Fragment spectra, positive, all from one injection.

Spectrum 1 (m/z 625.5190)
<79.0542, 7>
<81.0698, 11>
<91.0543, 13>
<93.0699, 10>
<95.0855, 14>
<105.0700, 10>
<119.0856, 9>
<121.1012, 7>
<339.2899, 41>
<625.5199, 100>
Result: Ion C41H69O4+, likely [M+H-H2O]+ of C41H70O5; structure open. Confidence 0.96. Retention 4.8 min. Energy setting: 35.
Peak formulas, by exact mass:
  79.0542: C6H7+
  81.0698: C6H9+
  91.0543: C7H7+
  93.0699: C7H9+
  95.0855: C7H11+
  105.0700: C8H9+
  119.0856: C9H11+
  121.1012: C9H13+
  339.2899: C21H39O3+
  625.5199: C41H69O4+ precursor

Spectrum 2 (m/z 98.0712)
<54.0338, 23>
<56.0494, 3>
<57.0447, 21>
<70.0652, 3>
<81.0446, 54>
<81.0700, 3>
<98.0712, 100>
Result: Not annotated. Retention 4.8 min. Energy setting: 35.

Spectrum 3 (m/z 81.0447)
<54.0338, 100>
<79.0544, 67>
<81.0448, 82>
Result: Ion C4H5N2+, likely [M+H]+ of C4H4N2; structure open. Confidence 0.97. Retention 4.8 min. Energy setting: 35.
Possible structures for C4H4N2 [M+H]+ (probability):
  17% Pyrimidine, c1cncnc1
  17% Pyrazine, c1cnccn1
  11% Pyridazine, c1ccnnc1
  55% something else
Peak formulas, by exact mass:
  54.0338: C3H4N+
  81.0448: C4H5N2+ precursor

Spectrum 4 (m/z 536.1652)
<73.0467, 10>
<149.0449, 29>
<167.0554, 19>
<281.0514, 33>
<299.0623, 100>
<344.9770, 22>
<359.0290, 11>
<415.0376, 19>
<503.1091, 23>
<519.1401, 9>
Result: Not annotated. Retention 4.8 min. Energy setting: 35.

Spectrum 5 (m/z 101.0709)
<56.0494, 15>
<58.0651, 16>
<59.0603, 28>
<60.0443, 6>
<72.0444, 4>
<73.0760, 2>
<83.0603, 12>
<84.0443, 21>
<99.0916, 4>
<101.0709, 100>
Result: Ion C4H9N2O+, likely [M+H]+ of C4H8N2O; structure open. Confidence 0.92. Retention 4.9 min. Energy setting: 35.
Peak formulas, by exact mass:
  56.0494: C3H6N+
  58.0651: C3H8N+
  59.0603: C2H7N2+
  60.0443: C2H6NO+
  72.0444: C3H6NO+
  73.0760: C3H9N2+
  83.0603: C4H7N2+
  84.0443: C4H6NO+
  101.0709: C4H9N2O+ precursor

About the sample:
Source: Homo sapiens
Mass spectrometer: Thermo Orbitrap Fusion Lumos Tribrid
Study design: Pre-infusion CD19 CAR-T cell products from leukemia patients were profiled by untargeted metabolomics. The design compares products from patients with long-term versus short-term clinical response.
Run details: clinical group: leukemia; material: pre-infusion CD19 CAR-T cells; method: HILIC positive mode; sample source: CAR-T cells; outcome: Long term responders
Title: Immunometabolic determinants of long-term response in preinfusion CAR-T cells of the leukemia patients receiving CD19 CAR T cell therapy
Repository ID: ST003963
